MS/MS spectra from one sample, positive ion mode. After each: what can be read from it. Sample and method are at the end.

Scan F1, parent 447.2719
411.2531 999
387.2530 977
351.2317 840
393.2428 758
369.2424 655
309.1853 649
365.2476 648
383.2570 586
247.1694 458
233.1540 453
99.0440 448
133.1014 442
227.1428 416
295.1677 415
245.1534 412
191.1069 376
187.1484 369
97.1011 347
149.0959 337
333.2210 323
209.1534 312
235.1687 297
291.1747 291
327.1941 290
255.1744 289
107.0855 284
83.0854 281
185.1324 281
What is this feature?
Composition C26H39O6+; not identified further. (p = 0.99). It comes off at 4.3 min.
Peak formulas, by exact mass: m/z 83.0854 C6H11+; m/z 97.1011 C7H13+; m/z 99.0440 C5H7O2+; m/z 107.0855 C8H11+; m/z 133.1014 C10H13+; m/z 149.0959 C10H13O+; m/z 185.1324 C14H17+; m/z 187.1484 C14H19+; m/z 191.1069 C12H15O2+; m/z 209.1534 C13H21O2+; m/z 227.1428 C16H19O+; m/z 233.1540 C15H21O2+; m/z 235.1687 C15H23O2+; m/z 245.1534 C16H21O2+; m/z 247.1694 C16H23O2+; m/z 255.1744 C18H23O+; m/z 333.2210 C24H29O+; m/z 351.2317 C24H31O2+; m/z 365.2476 C25H33O2+; m/z 369.2424 C24H33O3+; m/z 383.2570 C25H35O3+; m/z 387.2530 C24H35O4+; m/z 393.2428 C26H33O3+; m/z 411.2531 C26H35O4+

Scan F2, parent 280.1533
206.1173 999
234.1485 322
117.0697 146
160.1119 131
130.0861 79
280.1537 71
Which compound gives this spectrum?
Composition C15H22NO4+; not identified further. (p = 1.00). It comes off at 3.8 min.
Peak formulas, by exact mass: m/z 117.0697 C9H9+; m/z 130.0861 C6H12NO2+; m/z 160.1119 C11H14N+; m/z 206.1173 C12H16NO2+; m/z 234.1485 C14H20NO2+; m/z 280.1537 precursor

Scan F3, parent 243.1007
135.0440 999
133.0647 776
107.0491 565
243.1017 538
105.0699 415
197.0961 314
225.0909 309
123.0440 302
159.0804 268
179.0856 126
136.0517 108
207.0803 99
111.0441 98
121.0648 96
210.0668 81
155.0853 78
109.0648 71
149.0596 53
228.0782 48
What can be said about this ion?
Composition C15H15O3+; not identified further. (p = 1.00). It comes off at 3.9 min.
Peak formulas, by exact mass: m/z 105.0699 C8H9+; m/z 107.0491 C7H7O+; m/z 109.0648 C7H9O+; m/z 111.0441 C6H7O2+; m/z 121.0648 C8H9O+; m/z 123.0440 C7H7O2+; m/z 133.0647 C9H9O+; m/z 135.0440 C8H7O2+; m/z 136.0517 C8H8O2+•; m/z 149.0596 C9H9O2+; m/z 155.0853 C12H11+; m/z 159.0804 C11H11O+; m/z 179.0856 C14H11+; m/z 197.0961 C14H13O+; m/z 207.0803 C15H11O+; m/z 225.0909 C15H13O2+; m/z 243.1017 precursor

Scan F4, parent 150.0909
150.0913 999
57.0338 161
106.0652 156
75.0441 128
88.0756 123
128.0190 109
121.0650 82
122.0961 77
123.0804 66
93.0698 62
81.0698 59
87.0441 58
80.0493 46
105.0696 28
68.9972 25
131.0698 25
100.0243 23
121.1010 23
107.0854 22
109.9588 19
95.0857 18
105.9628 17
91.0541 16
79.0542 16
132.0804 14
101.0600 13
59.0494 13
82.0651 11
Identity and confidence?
Composition C9H12NO+; not identified further. Possibly formed in the source. (p = 0.92). It comes off at 3.7 min.
Peak formulas, by exact mass: m/z 57.0338 C3H5O+; m/z 59.0494 C3H7O+; m/z 79.0542 C6H7+; m/z 80.0493 C5H6N+; m/z 81.0698 C6H9+; m/z 82.0651 C5H8N+; m/z 91.0541 C7H7+; m/z 93.0698 C7H9+; m/z 95.0857 C7H11+; m/z 105.0696 C8H9+; m/z 106.0652 C7H8N+; m/z 107.0854 C8H11+; m/z 121.0650 C8H9O+; m/z 122.0961 C8H12N+; m/z 123.0804 C8H11O+; m/z 132.0804 C9H10N+; m/z 150.0913 precursor

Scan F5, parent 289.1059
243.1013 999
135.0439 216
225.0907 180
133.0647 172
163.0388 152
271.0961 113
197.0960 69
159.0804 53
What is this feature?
Ion C16H17O5+, likely [M+H]+ of C16H16O5; structure open. (p = 0.94). It comes off at 3.9 min.
Peak formulas, by exact mass: m/z 133.0647 C9H9O+; m/z 135.0439 C8H7O2+; m/z 159.0804 C11H11O+; m/z 163.0388 C9H7O3+; m/z 197.0960 C14H13O+; m/z 225.0907 C15H13O2+; m/z 243.1013 C15H15O3+; m/z 271.0961 C16H15O4+

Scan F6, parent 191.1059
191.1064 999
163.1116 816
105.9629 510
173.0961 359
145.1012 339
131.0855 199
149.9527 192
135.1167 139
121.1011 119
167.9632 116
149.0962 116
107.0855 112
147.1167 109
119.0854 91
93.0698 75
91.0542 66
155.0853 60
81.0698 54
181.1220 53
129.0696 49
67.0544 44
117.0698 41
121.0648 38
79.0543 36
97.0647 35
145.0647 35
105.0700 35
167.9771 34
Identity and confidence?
Composition C12H15O2+; not identified further. (p = 1.00). It comes off at 4.1 min.
Peak formulas, by exact mass: m/z 67.0544 C5H7+; m/z 79.0543 C6H7+; m/z 81.0698 C6H9+; m/z 91.0542 C7H7+; m/z 93.0698 C7H9+; m/z 97.0647 C6H9O+; m/z 105.0700 C8H9+; m/z 107.0855 C8H11+; m/z 117.0698 C9H9+; m/z 119.0854 C9H11+; m/z 121.0648 C8H9O+; m/z 121.1011 C9H13+; m/z 129.0696 C10H9+; m/z 131.0855 C10H11+; m/z 135.1167 C10H15+; m/z 145.0647 C10H9O+; m/z 145.1012 C11H13+; m/z 147.1167 C11H15+; m/z 149.0962 C10H13O+; m/z 155.0853 C12H11+; m/z 163.1116 C11H15O+; m/z 173.0961 C12H13O+; m/z 191.1064 precursor

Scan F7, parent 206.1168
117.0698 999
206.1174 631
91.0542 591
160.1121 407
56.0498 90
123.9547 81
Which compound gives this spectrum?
Composition C12H16NO2+; not identified further. (p = 1.00). It comes off at 3.8 min.
Peak formulas, by exact mass: m/z 56.0498 C3H6N+; m/z 91.0542 C7H7+; m/z 117.0698 C9H9+; m/z 160.1121 C11H14N+; m/z 206.1174 precursor

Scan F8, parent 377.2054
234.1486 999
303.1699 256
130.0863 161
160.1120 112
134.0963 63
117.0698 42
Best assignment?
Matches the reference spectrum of Enalapril. Formula C20H28N2O5, ion [M+H]+, structure CCOC(=O)C(CCc1ccccc1)NC(C)C(=O)N1CCCC1C(=O)O. It comes off at 3.9 min.
Peak formulas, by exact mass: m/z 117.0698 C9H9+; m/z 130.0863 C6H12NO2+; m/z 134.0963 C9H12N+; m/z 160.1120 C11H14N+; m/z 234.1486 C14H20NO2+ (piece *C(C)NC(CCc1ccccc1)C(=O)OCC); m/z 303.1699 C17H23N2O3+ (piece *C(CCc1ccccc1)NC(C)C(=O)N1CCCC1C(=O)O)

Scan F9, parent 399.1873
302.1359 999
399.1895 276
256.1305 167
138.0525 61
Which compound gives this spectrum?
[M+Na]+, C20H28N2O5, CCOC(=O)C(CCc1ccccc1)NC(C)C(=O)N1CCCC1C(=O)O, Enalapril [level 2]. It comes off at 4.0 min.
Peak formulas, by exact mass: m/z 138.0525 C5H9NNaO2+; m/z 256.1305 C14H19NNaO2+; m/z 302.1359 C15H21NNaO4+; m/z 399.1895 precursor

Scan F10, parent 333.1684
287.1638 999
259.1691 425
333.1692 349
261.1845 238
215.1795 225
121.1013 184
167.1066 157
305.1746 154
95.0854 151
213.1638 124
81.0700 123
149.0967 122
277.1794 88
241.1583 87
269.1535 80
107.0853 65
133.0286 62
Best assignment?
Composition C19H25O5+; not identified further. (p = 0.99). It comes off at 3.8 min.
Peak formulas, by exact mass: m/z 81.0700 C6H9+; m/z 95.0854 C7H11+; m/z 107.0853 C8H11+; m/z 121.1013 C9H13+; m/z 133.0286 C8H5O2+; m/z 149.0967 C10H13O+; m/z 167.1066 C10H15O2+; m/z 213.1638 C16H21+; m/z 215.1795 C16H23+; m/z 241.1583 C17H21O+; m/z 259.1691 C17H23O2+; m/z 261.1845 C17H25O2+; m/z 269.1535 C18H21O2+; m/z 277.1794 C17H25O3+; m/z 287.1638 C18H23O3+; m/z 305.1746 C18H25O4+; m/z 333.1692 precursor

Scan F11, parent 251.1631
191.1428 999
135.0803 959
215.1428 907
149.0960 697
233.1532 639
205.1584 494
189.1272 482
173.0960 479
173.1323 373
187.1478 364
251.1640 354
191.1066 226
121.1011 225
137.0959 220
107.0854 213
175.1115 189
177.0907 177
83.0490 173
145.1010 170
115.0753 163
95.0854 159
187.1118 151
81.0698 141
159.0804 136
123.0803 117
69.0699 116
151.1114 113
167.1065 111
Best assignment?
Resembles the [M+H-H2O]+ spectrum of 5-hydroxyculmorin (CC1(C)C(O)CCC2(C)C3C(O)CC2(C)C(O)C31, m/z 237.1849); the precursor differs by +O -H2. Ion formula C15H23O3+. The link is tentative. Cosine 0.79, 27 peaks. It comes off at 4.1 min.
Peak formulas, by exact mass: m/z 69.0699 C5H9+; m/z 81.0698 C6H9+; m/z 83.0490 C5H7O+; m/z 95.0854 C7H11+; m/z 107.0854 C8H11+; m/z 121.1011 C9H13+; m/z 123.0803 C8H11O+; m/z 135.0803 C9H11O+; m/z 137.0959 C9H13O+; m/z 145.1010 C11H13+; m/z 149.0960 C10H13O+; m/z 151.1114 C10H15O+; m/z 173.0960 C12H13O+; m/z 173.1323 C13H17+; m/z 175.1115 C12H15O+; m/z 177.0907 C11H13O2+; m/z 187.1118 C13H15O+; m/z 189.1272 C13H17O+; m/z 191.1428 C13H19O+; m/z 205.1584 C14H21O+; m/z 215.1428 C15H19O+; m/z 233.1532 C15H21O2+; m/z 251.1640 precursor

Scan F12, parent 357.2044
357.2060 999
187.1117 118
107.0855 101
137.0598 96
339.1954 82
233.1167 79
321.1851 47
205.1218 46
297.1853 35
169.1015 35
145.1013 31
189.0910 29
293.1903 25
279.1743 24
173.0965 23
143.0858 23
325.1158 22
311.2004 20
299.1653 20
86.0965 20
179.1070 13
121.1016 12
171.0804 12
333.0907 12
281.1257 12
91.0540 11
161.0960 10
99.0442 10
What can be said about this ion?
The ion is best explained as C22H29O4+. It comes off at 4.1 min.
Peak formulas, by exact mass: m/z 91.0540 C7H7+; m/z 99.0442 C5H7O2+; m/z 107.0855 C8H11+; m/z 121.1016 C9H13+; m/z 137.0598 C8H9O2+; m/z 143.0858 C11H11+; m/z 145.1013 C11H13+; m/z 161.0960 C11H13O+; m/z 169.1015 C13H13+; m/z 171.0804 C12H11O+; m/z 173.0965 C12H13O+; m/z 179.1070 C11H15O2+; m/z 187.1117 C13H15O+; m/z 189.0910 C12H13O2+; m/z 205.1218 C13H17O2+; m/z 233.1167 C14H17O3+; m/z 279.1743 C20H23O+; m/z 293.1903 C21H25O+; m/z 297.1853 C20H25O2+; m/z 311.2004 C21H27O2+; m/z 321.1851 C22H25O2+; m/z 339.1954 C22H27O3+; m/z 357.2060 precursor

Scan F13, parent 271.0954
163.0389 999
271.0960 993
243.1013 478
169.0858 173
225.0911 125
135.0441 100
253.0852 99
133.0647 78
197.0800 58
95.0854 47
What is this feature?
Composition C16H15O4+; not identified further. (p = 0.99). It comes off at 3.9 min.
Peak formulas, by exact mass: m/z 133.0647 C9H9O+; m/z 135.0441 C8H7O2+; m/z 163.0389 C9H7O3+; m/z 225.0911 C15H13O2+; m/z 243.1013 C15H15O3+; m/z 253.0852 C16H13O3+; m/z 271.0960 precursor

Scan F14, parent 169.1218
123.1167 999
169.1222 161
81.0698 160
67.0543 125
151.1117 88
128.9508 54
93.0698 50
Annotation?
Composition C10H17O2+; not identified further. (p = 1.00). It comes off at 3.8 min.
Peak formulas, by exact mass: m/z 67.0543 C5H7+; m/z 81.0698 C6H9+; m/z 93.0698 C7H9+; m/z 123.1167 C9H15+; m/z 151.1117 C10H15O+; m/z 169.1222 precursor

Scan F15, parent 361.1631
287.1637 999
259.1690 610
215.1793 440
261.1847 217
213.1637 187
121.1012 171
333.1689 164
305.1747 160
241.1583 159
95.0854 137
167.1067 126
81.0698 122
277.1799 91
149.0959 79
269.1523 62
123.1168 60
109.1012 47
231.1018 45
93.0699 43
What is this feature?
Composition C20H25O6+; not identified further. (p = 0.98). It comes off at 3.8 min.
Peak formulas, by exact mass: m/z 81.0698 C6H9+; m/z 93.0699 C7H9+; m/z 95.0854 C7H11+; m/z 109.1012 C8H13+; m/z 121.1012 C9H13+; m/z 123.1168 C9H15+; m/z 149.0959 C10H13O+; m/z 167.1067 C10H15O2+; m/z 213.1637 C16H21+; m/z 215.1793 C16H23+; m/z 231.1018 C14H15O3+; m/z 241.1583 C17H21O+; m/z 259.1690 C17H23O2+; m/z 261.1847 C17H25O2+; m/z 277.1799 C17H25O3+; m/z 287.1637 C18H23O3+; m/z 305.1747 C18H25O4+; m/z 333.1689 C19H25O5+

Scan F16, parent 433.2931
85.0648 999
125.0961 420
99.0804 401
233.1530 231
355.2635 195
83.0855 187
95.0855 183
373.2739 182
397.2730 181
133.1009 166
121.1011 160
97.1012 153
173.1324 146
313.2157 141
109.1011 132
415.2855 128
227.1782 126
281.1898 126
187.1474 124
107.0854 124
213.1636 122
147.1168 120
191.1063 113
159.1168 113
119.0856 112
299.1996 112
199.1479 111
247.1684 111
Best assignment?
Composition C26H41O5+; not identified further. (p = 0.99). It comes off at 4.3 min.
Peak formulas, by exact mass: m/z 83.0855 C6H11+; m/z 85.0648 C5H9O+; m/z 95.0855 C7H11+; m/z 97.1012 C7H13+; m/z 99.0804 C6H11O+; m/z 107.0854 C8H11+; m/z 109.1011 C8H13+; m/z 119.0856 C9H11+; m/z 121.1011 C9H13+; m/z 125.0961 C8H13O+; m/z 133.1009 C10H13+; m/z 147.1168 C11H15+; m/z 159.1168 C12H15+; m/z 173.1324 C13H17+; m/z 187.1474 C14H19+; m/z 191.1063 C12H15O2+; m/z 199.1479 C15H19+; m/z 213.1636 C16H21+; m/z 233.1530 C15H21O2+; m/z 247.1684 C16H23O2+; m/z 299.1996 C20H27O2+; m/z 313.2157 C21H29O2+; m/z 355.2635 C24H35O2+; m/z 373.2739 C24H37O3+; m/z 397.2730 C26H37O3+; m/z 415.2855 C26H39O4+

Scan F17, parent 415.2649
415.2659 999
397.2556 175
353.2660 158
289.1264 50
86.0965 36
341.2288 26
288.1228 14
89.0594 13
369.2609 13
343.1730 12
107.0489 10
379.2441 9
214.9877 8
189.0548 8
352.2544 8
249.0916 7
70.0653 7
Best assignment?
Formula only (level 4): C18H34N6O5, [M+H]+. It comes off at 3.7 min.
Peak formulas, by exact mass: m/z 70.0653 C4H8N+; m/z 86.0965 C5H12N+; m/z 107.0489 C7H7O+; m/z 189.0548 C11H9O3+; m/z 289.1264 C9H17N6O5+; m/z 341.2288 C15H29N6O3+; m/z 343.1730 C13H23N6O5+; m/z 353.2660 C17H33N6O2+; m/z 369.2609 C17H33N6O3+; m/z 379.2441 C18H31N6O3+; m/z 397.2556 C18H33N6O4+; m/z 415.2659 precursor

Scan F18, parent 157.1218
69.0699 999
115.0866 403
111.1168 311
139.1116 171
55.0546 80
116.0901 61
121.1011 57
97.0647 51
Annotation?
Ion C9H17O2+, likely [M+H]+ of C9H16O2; structure open. (p = 0.96). It comes off at 4.3 min.
Chance of each structure for C9H16O2 [M+H]+: Delta-nonalactone, CCCCC1CCCC(=O)O1 0.05; 5-butan-2-yl-3-methyloxolan-2-one, CCC(C)C1CC(C)C(=O)O1 0.04; 3-methyl-6-propyloxan-2-one, CCCC1CCC(C)C(=O)O1 0.04; 7-ethyl-3-methyloxepan-2-one, CCC1CCCC(C)C(=O)O1 0.04; not listed 0.83
Peak formulas, by exact mass: m/z 55.0546 C4H7+; m/z 69.0699 C5H9+; m/z 97.0647 C6H9O+; m/z 111.1168 C8H15+; m/z 121.1011 C9H13+; m/z 139.1116 C9H15O+

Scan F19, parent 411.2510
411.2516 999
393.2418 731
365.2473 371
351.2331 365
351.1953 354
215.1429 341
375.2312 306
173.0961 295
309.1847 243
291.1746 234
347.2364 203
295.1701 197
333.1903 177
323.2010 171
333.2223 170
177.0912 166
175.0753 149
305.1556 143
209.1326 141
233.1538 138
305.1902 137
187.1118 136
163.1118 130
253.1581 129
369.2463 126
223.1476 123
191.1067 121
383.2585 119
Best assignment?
Composition C26H35O4+; not identified further. (p = 0.99). It comes off at 4.3 min.
Peak formulas, by exact mass: m/z 163.1118 C11H15O+; m/z 173.0961 C12H13O+; m/z 175.0753 C11H11O2+; m/z 177.0912 C11H13O2+; m/z 187.1118 C13H15O+; m/z 191.1067 C12H15O2+; m/z 209.1326 C16H17+; m/z 215.1429 C15H19O+; m/z 223.1476 C17H19+; m/z 233.1538 C15H21O2+; m/z 253.1581 C18H21O+; m/z 291.1746 C21H23O+; m/z 295.1701 C20H23O2+; m/z 305.1902 C22H25O+; m/z 309.1847 C21H25O2+; m/z 323.2010 C22H27O2+; m/z 333.2223 C24H29O+; m/z 347.2364 C25H31O+; m/z 351.1953 C23H27O3+; m/z 365.2473 C25H33O2+; m/z 375.2312 C26H31O2+; m/z 383.2585 C25H35O3+; m/z 393.2418 C26H33O3+; m/z 411.2516 precursor

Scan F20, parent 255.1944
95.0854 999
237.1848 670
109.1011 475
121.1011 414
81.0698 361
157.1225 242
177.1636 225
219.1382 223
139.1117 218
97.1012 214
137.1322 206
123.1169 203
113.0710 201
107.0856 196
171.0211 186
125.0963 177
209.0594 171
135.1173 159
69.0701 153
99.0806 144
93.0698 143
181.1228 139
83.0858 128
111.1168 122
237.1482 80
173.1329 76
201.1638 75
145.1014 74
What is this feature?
Composition C15H27O3+; not identified further. (p = 0.96). It comes off at 3.9 min.
Peak formulas, by exact mass: m/z 69.0701 C5H9+; m/z 81.0698 C6H9+; m/z 83.0858 C6H11+; m/z 93.0698 C7H9+; m/z 95.0854 C7H11+; m/z 97.1012 C7H13+; m/z 99.0806 C6H11O+; m/z 107.0856 C8H11+; m/z 109.1011 C8H13+; m/z 111.1168 C8H15+; m/z 121.1011 C9H13+; m/z 123.1169 C9H15+; m/z 125.0963 C8H13O+; m/z 135.1173 C10H15+; m/z 137.1322 C10H17+; m/z 139.1117 C9H15O+; m/z 157.1225 C9H17O2+; m/z 173.1329 C13H17+; m/z 177.1636 C13H21+; m/z 181.1228 C11H17O2+; m/z 201.1638 C15H21+; m/z 237.1848 C15H25O2+

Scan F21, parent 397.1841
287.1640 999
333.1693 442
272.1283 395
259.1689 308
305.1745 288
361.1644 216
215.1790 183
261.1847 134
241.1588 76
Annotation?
Ion C20H29O8+, likely [M+H]+ of C20H28O8; structure open. (p = 0.97). It comes off at 3.8 min.
Peak formulas, by exact mass: m/z 215.1790 C16H23+; m/z 241.1588 C17H21O+; m/z 259.1689 C17H23O2+; m/z 261.1847 C17H25O2+; m/z 287.1640 C18H23O3+; m/z 305.1745 C18H25O4+; m/z 333.1693 C19H25O5+; m/z 361.1644 C20H25O6+

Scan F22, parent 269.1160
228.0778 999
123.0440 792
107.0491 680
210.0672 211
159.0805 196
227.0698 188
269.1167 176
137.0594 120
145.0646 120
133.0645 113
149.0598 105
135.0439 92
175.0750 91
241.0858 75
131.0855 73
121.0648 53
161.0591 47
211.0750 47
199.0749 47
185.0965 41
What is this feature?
Composition C17H17O3+; not identified further. (p = 1.00). It comes off at 4.3 min.
Peak formulas, by exact mass: m/z 107.0491 C7H7O+; m/z 121.0648 C8H9O+; m/z 123.0440 C7H7O2+; m/z 131.0855 C10H11+; m/z 133.0645 C9H9O+; m/z 135.0439 C8H7O2+; m/z 137.0594 C8H9O2+; m/z 145.0646 C10H9O+; m/z 149.0598 C9H9O2+; m/z 159.0805 C11H11O+; m/z 161.0591 C10H9O2+; m/z 175.0750 C11H11O2+; m/z 185.0965 C13H13O+; m/z 199.0749 C13H11O2+; m/z 210.0672 C14H10O2+•; m/z 211.0750 C14H11O2+; m/z 227.0698 C14H11O3+; m/z 228.0778 C14H12O3+•; m/z 241.0858 C15H13O3+; m/z 269.1167 precursor

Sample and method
Organism: Gorilla gorilla
Mass spectrometer: Q Exactive
Study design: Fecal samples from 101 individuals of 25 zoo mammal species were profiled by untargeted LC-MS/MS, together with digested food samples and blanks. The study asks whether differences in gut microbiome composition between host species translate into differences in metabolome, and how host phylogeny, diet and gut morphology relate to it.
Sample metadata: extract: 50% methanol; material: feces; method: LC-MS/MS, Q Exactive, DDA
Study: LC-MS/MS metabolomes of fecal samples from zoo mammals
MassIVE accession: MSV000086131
